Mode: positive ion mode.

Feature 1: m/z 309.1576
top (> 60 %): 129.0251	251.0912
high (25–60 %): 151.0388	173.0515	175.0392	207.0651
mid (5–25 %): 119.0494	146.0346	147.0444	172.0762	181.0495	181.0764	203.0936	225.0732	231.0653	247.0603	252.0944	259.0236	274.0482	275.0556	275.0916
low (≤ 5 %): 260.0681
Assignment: Not annotated. Retention 197 s.

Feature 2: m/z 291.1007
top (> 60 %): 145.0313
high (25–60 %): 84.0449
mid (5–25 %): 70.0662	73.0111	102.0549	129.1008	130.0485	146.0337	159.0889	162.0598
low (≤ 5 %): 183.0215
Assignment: C11H18N2O5S, [M+H]+: Glutamyl-S-allylcysteine or an isomer (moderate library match). C(CC(N)C(=O)O)C(=O)NC(CSCC=C)C(=O)O. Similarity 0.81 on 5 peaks. Retention 45 s.

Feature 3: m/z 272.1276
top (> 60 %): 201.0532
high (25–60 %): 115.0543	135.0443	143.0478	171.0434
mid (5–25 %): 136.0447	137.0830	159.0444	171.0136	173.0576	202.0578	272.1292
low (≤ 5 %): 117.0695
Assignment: Piperyline, C16H17NO3, [M+H]+, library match (level 2). SMILES O1COc2ccc(C=CC=CC(=O)N3CCCC3)cc21. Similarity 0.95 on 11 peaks. Retention 334 s.

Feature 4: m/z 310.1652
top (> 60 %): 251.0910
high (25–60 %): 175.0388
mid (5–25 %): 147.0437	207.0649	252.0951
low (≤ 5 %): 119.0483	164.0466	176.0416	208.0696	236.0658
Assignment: Losses: C3H9N (trimethylamine) to 251.0910. [M]+, C16H24NO5, COc1cc(C=CC(=O)OCC[N+](C)(C)C)cc(OC)c1O, Sinapine [level 2]. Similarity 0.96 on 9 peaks. Retention 181 s.

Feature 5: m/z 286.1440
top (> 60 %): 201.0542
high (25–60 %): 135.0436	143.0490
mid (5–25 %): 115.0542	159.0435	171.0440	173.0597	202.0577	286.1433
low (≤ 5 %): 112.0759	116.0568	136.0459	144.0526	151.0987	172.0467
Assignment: Losses: C5H11N (piperidine) to 201.0542. Level 2: Piperine | C17H19NO3 | [M+H]+ | O=C(C=CC=Cc1ccc2c(c1)OCO2)N1CCCCC1. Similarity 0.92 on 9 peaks. Retention 366 s.

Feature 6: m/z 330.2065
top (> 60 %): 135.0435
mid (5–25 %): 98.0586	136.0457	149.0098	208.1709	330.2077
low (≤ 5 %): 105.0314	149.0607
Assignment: No confident match or formula. Retention 417 s.

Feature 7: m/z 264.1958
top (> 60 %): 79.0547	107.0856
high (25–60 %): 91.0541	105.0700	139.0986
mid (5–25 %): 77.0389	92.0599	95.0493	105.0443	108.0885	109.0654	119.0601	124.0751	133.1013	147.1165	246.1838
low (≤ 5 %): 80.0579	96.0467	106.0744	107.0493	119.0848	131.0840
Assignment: Peaks explained: 133.1013 C10H13+, 107.0856 C8H11+, 105.0700 C8H9+, 95.0493 C6H7O+, 91.0541 C7H7+, 79.0547 C6H7+. The ion is C16H26NO2+. (p = 1.00). Retention 350 s.

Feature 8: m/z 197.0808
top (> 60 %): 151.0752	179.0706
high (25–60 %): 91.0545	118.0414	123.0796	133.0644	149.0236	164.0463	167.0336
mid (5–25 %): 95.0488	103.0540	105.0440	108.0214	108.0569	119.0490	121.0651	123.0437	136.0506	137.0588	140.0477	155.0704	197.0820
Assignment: Assigned ions: 179.0706 C10H11O3+, 167.0336 C8H7O4+, 151.0752 C9H11O2+, 133.0644 C9H9O+, 123.0796 C8H11O+, 91.0545 C7H7+. C10H12O4, [M+H]+: Xanthoxylin or an isomer (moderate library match). c1(O)cc(OC)cc(OC)c1C(C)=O. Retention 337 s.

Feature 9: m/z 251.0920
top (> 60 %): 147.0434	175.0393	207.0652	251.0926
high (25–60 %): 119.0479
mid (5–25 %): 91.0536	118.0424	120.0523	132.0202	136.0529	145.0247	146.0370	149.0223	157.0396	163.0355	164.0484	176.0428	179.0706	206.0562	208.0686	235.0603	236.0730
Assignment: Main product ions: 207.0652 C11H11O4+, 179.0706 C10H11O3+, 175.0393 C10H7O3+, 147.0434 C9H7O2+. The ion is C13H15O5+. (p = 1.00). Retention 184 s.

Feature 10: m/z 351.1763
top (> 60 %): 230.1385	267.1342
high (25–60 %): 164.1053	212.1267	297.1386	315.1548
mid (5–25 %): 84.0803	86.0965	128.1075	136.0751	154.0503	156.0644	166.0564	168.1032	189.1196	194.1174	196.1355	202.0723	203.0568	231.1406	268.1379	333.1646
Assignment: Fragments: 267.1342 C13H19N2O4+, 230.1385 C11H20NO4+, 212.1267 C11H18NO3+. Ion C14H27N2O8+, likely [M+H]+ of C14H26N2O8; structure open. (p = 0.98). Retention 29 s.
Ranked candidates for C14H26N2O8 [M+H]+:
- CC(C)CC(NCC(=O)C(O)C(O)C(O)CO)C(=O)NCC(=O)O (in silico), p=0.10
- CCC(C)C(NCC(=O)C(O)C(O)C(O)CO)C(=O)NCC(=O)O (in silico), p=0.04
- other, p=0.86

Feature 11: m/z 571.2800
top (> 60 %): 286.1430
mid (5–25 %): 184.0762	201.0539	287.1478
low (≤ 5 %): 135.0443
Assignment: Peaks explained: 286.1430 C17H20NO3+, 201.0539 C12H9O3+, 184.0762 C12H10NO+. The ion is C34H39N2O6+. (p = 1.00). Retention 363 s.

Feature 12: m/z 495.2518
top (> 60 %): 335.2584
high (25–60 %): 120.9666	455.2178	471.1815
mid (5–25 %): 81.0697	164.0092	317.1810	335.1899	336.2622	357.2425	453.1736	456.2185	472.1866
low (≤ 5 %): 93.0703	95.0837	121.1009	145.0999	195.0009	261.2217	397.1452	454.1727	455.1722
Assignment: Not annotated. Retention 383 s.

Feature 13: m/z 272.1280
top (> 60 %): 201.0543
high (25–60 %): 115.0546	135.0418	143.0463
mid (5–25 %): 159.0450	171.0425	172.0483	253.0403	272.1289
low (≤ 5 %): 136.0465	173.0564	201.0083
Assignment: The precursor loses C4H9N (pyrrolidine) to 201.0543. C16H17NO3, seen as [M+H]+. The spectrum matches Piperyline, O=C(C=CC=Cc1ccc2c(c1)OCO2)N1CCCC1 (MSI level 2). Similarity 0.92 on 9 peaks. Retention 336 s.

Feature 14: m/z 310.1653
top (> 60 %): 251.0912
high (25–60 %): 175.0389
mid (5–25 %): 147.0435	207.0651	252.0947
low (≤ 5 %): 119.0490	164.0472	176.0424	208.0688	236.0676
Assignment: Main product ions: 251.0912 C13H15O5+, 207.0651 C11H11O4+. C16H24NO5, seen as [M]+. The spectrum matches Sinapine, COc1cc(C=CC(=O)OCC[N+](C)(C)C)cc(OC)c1O (MSI level 2). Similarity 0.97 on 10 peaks. Retention 182 s.

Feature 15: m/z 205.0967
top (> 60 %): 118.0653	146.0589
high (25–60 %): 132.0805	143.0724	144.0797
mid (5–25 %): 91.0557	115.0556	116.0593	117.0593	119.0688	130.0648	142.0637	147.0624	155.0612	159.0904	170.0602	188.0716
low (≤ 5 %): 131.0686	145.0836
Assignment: Assigned ions: 170.0602 C11H8NO+, 146.0589 C9H8NO+, 144.0797 C10H10N+, 132.0805 C9H10N+, 130.0648 C9H8N+, 118.0653 C8H8N+. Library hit: Tryptophan; C11H12N2O2; [M+H]+; NC(Cc1c[nH]c2ccccc12)C(=O)O. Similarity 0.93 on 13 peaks. Retention 51 s.

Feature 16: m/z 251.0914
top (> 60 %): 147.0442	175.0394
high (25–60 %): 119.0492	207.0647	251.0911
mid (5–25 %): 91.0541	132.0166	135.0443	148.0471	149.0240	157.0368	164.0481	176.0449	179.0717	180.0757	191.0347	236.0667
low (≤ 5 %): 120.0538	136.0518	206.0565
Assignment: Peaks explained: 175.0394 C10H7O3+, 147.0442 C9H7O2+, 119.0492 C8H7O+. Level 3: related to the [M+H-H2O]+ ion of Sinapic acid, COc1cc(C=CC(=O)O)cc(OC)c1O, with +C2H4O (+44.0262 Da). Ion formula C13H15O5+. The formula is firmer than the structure. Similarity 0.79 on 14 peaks. Possibly an in-source product of scan 14. Retention 183 s.

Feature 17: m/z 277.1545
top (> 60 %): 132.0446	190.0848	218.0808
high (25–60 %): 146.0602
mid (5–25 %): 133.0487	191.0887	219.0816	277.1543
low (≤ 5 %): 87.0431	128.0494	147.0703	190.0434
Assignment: Main product ions: 218.0808 C12H12NO3+, 190.0848 C11H12NO2+, 146.0602 C9H8NO+, 132.0446 C8H6NO+. Tentative composition C15H21N2O3+. (p = 0.81). Retention 84 s.
Ranked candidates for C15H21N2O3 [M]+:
- C[N+](C)(C)CCOC(=O)CC1C(=O)Nc2ccccc21 (in silico), p=0.13
- other, p=0.87

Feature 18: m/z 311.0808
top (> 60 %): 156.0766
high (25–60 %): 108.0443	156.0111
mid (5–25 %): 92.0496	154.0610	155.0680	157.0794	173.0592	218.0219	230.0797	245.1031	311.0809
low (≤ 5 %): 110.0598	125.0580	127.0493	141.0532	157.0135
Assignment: Assigned ions: 156.0766 C6H10N3O2+, 156.0111 C6H6NO2S+, 108.0443 C6H6NO+, 92.0496 C6H6N+. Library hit: Sulfadimethoxine; C12H14N4O4S; [M+H]+; COc1cc(NS(=O)(=O)c2ccc(N)cc2)nc(OC)n1. Could also be Sulfadoxine (COc1ncnc(NS(=O)(=O)c2ccc(N)cc2)c1OC). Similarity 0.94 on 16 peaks. Retention 261 s.

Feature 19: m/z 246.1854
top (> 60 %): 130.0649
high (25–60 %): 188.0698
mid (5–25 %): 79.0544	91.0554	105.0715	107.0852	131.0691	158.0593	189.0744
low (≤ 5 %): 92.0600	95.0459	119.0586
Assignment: Assigned ions: 130.0649 C9H8N+, 107.0852 C8H11+, 79.0544 C6H7+. The ion is C16H24NO+. (p = 0.98). Retention 352 s.

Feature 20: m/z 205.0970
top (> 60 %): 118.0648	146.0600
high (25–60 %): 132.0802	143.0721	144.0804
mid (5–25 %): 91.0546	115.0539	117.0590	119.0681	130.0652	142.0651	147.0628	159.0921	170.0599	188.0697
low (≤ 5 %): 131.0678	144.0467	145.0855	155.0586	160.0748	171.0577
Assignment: Fragment formulas: 146.0600 C9H8NO+, 144.0804 C10H10N+, 132.0802 C9H10N+, 118.0648 C8H8N+. [M+H]+, C11H12N2O2, c1(CC(N)C(=O)O)c[nH]c2ccccc12, Tryptophan [level 2]. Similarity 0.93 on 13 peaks. Retention 53 s.

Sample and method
Source given for the study: food fermentation metagenome
Acquired on: maXis
Preparation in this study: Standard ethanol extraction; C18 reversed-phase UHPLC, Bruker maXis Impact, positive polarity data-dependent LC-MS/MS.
Study design: Untargeted LC-MS/MS metabolomics of a plate of fermented food samples (pickles, yogurt, tempeh, miso, bread, chocolate, salami and others) from the Global FoodOmics project. Samples are ethanol extracts with no designed treatment comparison; foods differ by type.
Run details: food description: green squash, pickled; method: maXis Impact, C18 RP-UHPLC, positive mode LC-MS/MS; material: Zucchini_pickled; extract: ethanol
Title: GFOP - Food - Plate4 fermented
Repository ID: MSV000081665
